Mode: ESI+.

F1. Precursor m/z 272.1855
109.065 25.2 C7H9O+; 137.096 35.8; 139.075 38.0 C8H11O2+; 153.091 26.9 C9H13O2+; 173.133 26.2 C13H17+ (loss of CH9NO4);
179.107 100.0 C11H15O2+ (loss of C3H11NO2); 195.102 31.6 C11H15O3+ (loss of C3H11NO); 197.117 71.2 C11H17O3+ (loss of C3H9NO); 237.112 44.7; 255.123 29.3
Interpretation: Ion C14H26NO4+, likely [M+NH4]+ of C14H22O4; structure open. Elutes at 5.5 min.

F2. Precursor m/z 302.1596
97.065 55.0 C6H9O+; 99.044 55.3 C5H7O2+; 123.081 80.8; 137.096 82.7; 165.091 74.4 C10H13O2+;
207.102 48.2 C12H15O3+ (loss of C2H9NO3); 209.117 80.0 C12H17O3+ (loss of C2H7NO3); 225.112 100.0 C12H17O4+ (loss of C2H7NO2); 227.091 46.7 C11H15O5+ (loss of C3H9NO); 267.159 52.9
Interpretation: Ion C14H24NO6+, likely [M+NH4]+ of C14H20O6; structure open. Elutes at 5.7 min.

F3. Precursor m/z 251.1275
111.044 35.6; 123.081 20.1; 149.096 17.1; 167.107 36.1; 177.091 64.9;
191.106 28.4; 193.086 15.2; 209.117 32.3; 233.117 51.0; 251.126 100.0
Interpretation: Unassigned. Elutes at 5.8 min.

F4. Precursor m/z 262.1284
97.065 92.1 C6H9O+; 115.076 39.9 C6H11O2+; 125.060 69.8 C7H9O2+; 143.070 100.0 C7H11O3+; 167.107 4.3 C10H15O2+ (loss of CH5NO4);
185.081 45.7 C9H13O4+ (loss of C2H7NO2); 203.091 13.4 C9H15O5+ (loss of C2H5NO); 227.128 4.8; 245.102 46.0 C11H17O6+ (loss of NH3); 245.138 8.1
Interpretation: Ion formula C11H20NO6+; adduct and structure open. Elutes at 5.4 min.

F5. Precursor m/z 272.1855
123.081 100.0; 124.084 88.7; 153.091 44.2 C9H13O2+; 154.094 47.2; 177.091 44.1 C11H13O2+ (loss of C3H13NO2);
179.107 89.8 C11H15O2+ (loss of C3H11NO2); 195.102 63.4 C11H15O3+ (loss of C3H11NO); 196.105 60.3; 237.112 35.4; 254.147 55.6
Interpretation: Ion C14H26NO4+, likely [M+NH4]+ of C14H22O4; structure open. Elutes at 5.9 min.

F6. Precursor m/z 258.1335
111.044 13.4 C6H7O2+; 123.081 9.6; 137.096 35.4; 139.039 100.0 C7H7O3+; 167.034 58.6;
183.102 16.7 C10H15O3+ (loss of C2H5NO2); 185.044 22.7 C8H9O5+ (loss of C4H11N); 195.102 11.0 C11H15O3+ (loss of CH5NO2); 223.097 11.8 C12H15O4+ (loss of H2O + NH3); 241.107 22.8 C12H17O5+ (loss of NH3)
Interpretation: Ion C12H20NO5+, likely [M+NH4]+ of C12H16O5; structure open. Elutes at 5.4 min.

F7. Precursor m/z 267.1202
111.006 15.7 C3H4NaO3+; 113.060 20.3 C6H9O2+; 123.081 20.5; 163.112 10.0 C11H15O+; 179.105 12.9 C9H16NaO2+ (loss of C3H4O3);
189.127 10.2; 207.099 41.3 C10H16NaO3+ (loss of C2H4O2); 209.117 37.5 C12H17O3+ (loss of H3NaO2); 249.112 23.3; 267.121 100.0 precursor
Interpretation: Ion formula C12H20NaO5+; adduct and structure open. This ion alone may not settle the call. Elutes at 5.8 min.

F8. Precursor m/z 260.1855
95.086 62.1 C7H11+; 97.065 88.9 C6H9O+; 99.045 49.9 C5H7O2+; 113.060 100.0 C6H9O2+; 123.081 38.4;
127.076 38.9 C7H11O2+; 137.096 42.6; 155.107 54.0 C9H15O2+; 225.148 51.5 C13H21O3+ (loss of H2O + NH3); 243.123 40.6
Interpretation: Ion C13H26NO4+, likely [M+NH4]+ of C13H22O4; structure open. Elutes at 5.8 min.

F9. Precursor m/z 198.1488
93.070 30.7 C7H9+; 107.086 34.1 C8H11+ (loss of C3H9NO2); 135.117 91.7 C10H15+ (loss of CH5NO2); 138.100 23.2; 152.115 26.9;
152.143 81.0 C10H18N+ (loss of CH2O2); 153.127 40.2 C10H17O+ (loss of CH3NO); 170.126 49.4; 180.110 31.4; 198.149 100.0 precursor
Interpretation: Ion formula C11H20NO2+; adduct and structure open. Elutes at 5.7 min.

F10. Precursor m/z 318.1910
95.086 19.1 C7H11+; 97.065 100.0 C6H9O+; 99.045 85.8 C5H7O2+; 101.060 51.8 C5H9O2+; 115.076 56.4 C6H11O2+;
123.081 35.3; 137.096 22.8; 155.107 15.0 C9H15O2+; 157.086 25.0 C8H13O3+; 169.086 21.2 C9H13O3+
Interpretation: Ion formula C15H28NO6+; adduct and structure open. Elutes at 6.1 min.

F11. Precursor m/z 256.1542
109.065 8.8 C7H9O+; 111.044 100.0 C6H7O2+; 111.081 46.1 C7H11O+; 121.101 17.0; 123.081 7.9;
124.084 5.2; 151.112 4.9 C10H15O+; 193.122 27.3 C12H17O2+ (loss of CH5NO2); 221.117 13.5 C13H17O3+ (loss of H2O + NH3); 239.128 50.1 C13H19O4+ (loss of NH3)
Interpretation: Ion formula C13H22NO4+; adduct and structure open. Elutes at 5.9 min.

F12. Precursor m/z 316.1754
107.086 7.1 C8H11+; 111.081 12.7 C7H11O+; 123.081 100.0; 129.091 10.1 C7H13O2+; 175.112 7.0 C12H15O+;
193.122 7.6 C12H17O2+; 201.076 8.0 C9H13O5+; 239.128 10.3 C13H19O4+ (loss of C2H7NO2); 253.143 8.8 C14H21O4+ (loss of CH5NO2); 281.138 43.3 C15H21O5+ (loss of H2O + NH3)
Interpretation: Ion C15H26NO6+, likely [M+NH4]+ of C15H22O6; structure open. Elutes at 6.2 min.

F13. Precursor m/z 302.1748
113.060 9.3 C6H9O2+; 123.081 23.3; 125.060 11.5 C7H9O2+; 135.081 100.0 C9H11O+; 167.070 19.3 C9H11O3+;
169.086 12.3 C9H13O3+; 179.107 9.0 C11H15O2+; 209.117 23.9 C12H17O3+ (loss of C6H7N); 267.162 11.2 C18H21NO+•; 302.175 62.1 precursor
Interpretation: Ion C18H24NO3+, likely [M+NH4]+ of C18H20O3; structure open. Elutes at 5.9 min.

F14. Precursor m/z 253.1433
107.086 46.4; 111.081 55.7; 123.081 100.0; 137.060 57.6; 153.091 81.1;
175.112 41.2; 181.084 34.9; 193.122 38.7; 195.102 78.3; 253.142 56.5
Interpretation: No confident match or formula. Elutes at 6.2 min.

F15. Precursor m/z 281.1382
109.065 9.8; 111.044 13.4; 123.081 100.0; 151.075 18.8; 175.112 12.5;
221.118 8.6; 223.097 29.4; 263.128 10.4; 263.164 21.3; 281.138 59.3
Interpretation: Unassigned. Elutes at 6.2 min.

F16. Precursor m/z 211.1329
107.086 31.6 C8H11+; 109.065 43.2 C7H9O+; 109.102 23.5 C8H13+; 113.060 54.1 C6H9O2+ (loss of C6H10O); 123.117 22.4 C9H15+ (loss of C3H4O3);
135.081 87.7 C9H11O+ (loss of C3H8O2); 147.117 31.0; 151.112 100.0 C10H15O+ (loss of C2H4O2); 175.112 25.3 C12H15O+ (loss of 2 H2O); 193.122 35.0 C12H17O2+ (loss of H2O)
Interpretation: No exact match. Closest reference: 3-hydroxy-4-decenoic acid, CCCCCC=CC(O)CC(=O)O ([M+H-H2O]+ 169.1223), shifted by +42.0106 (+C2H2O). That gives C12H19O3+. The link is tentative. Elutes at 6.2 min.

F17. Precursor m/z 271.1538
107.086 42.6 C8H11+; 111.081 61.8 C7H11O+; 123.081 100.0; 135.081 28.9 C9H11O+; 137.060 37.9 C8H9O2+;
153.091 97.3 C9H13O2+; 175.112 34.1 C12H15O+ (loss of C2H8O4); 193.122 31.5 C12H17O2+ (loss of C2H6O3); 195.102 91.8 C11H15O3+ (loss of C3H8O2); 253.143 68.5 C14H21O4+ (loss of H2O)
Interpretation: Ion C14H23O5+, likely [M+H]+ of C14H22O5; structure open. Elutes at 6.1 min.

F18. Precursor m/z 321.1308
97.065 5.3 C6H9O+; 111.006 5.4 C3H4NaO3+; 113.060 4.2 C6H9O2+; 173.094 17.5 C10H14NaO+; 215.128 9.4 C11H19O4+;
233.115 4.4 C12H18NaO3+ (loss of C3H4O3); 243.099 4.2; 261.110 96.7 C13H18NaO4+ (loss of C2H4O2); 321.130 100.0 precursor
Interpretation: Ion C15H22NaO6+, likely [M+Na]+ of C15H22O6; structure open. Elutes at 5.9 min.

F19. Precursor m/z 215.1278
79.055 12.4 C6H7+; 95.086 21.7 C7H11+; 97.065 100.0 C6H9O+; 99.044 33.4 C5H7O2+; 101.060 23.5 C5H9O2+;
109.102 10.4 C8H13+; 121.101 13.4; 123.081 24.1; 137.096 8.7; 139.112 7.0 C9H15O+ (loss of C2H4O3)
Interpretation: Ion formula C11H19O4+; adduct and structure open. Elutes at 5.6 min.

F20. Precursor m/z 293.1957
101.060 100.0 C5H9O2+; 123.081 8.0; 163.073 6.3; 235.094 11.1
Interpretation: Ion C14H29O6+, likely [M+H]+ of C14H28O6; structure open. Elutes at 6.1 min.
Possible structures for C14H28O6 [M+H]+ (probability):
CCC(=O)OCCOCCOCCOCCOC(C)C (in silico): 0.05
CC(=O)OCC(C)OCC(C)OCC(C)OCC(C)O (in silico): 0.04
CC(=O)OC(C)COC(C)COC(C)COC(C)CO (in silico): 0.03
other: 0.88

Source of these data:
MS platform: Q Exactive
Run type: blank
Method: positive mode
Project: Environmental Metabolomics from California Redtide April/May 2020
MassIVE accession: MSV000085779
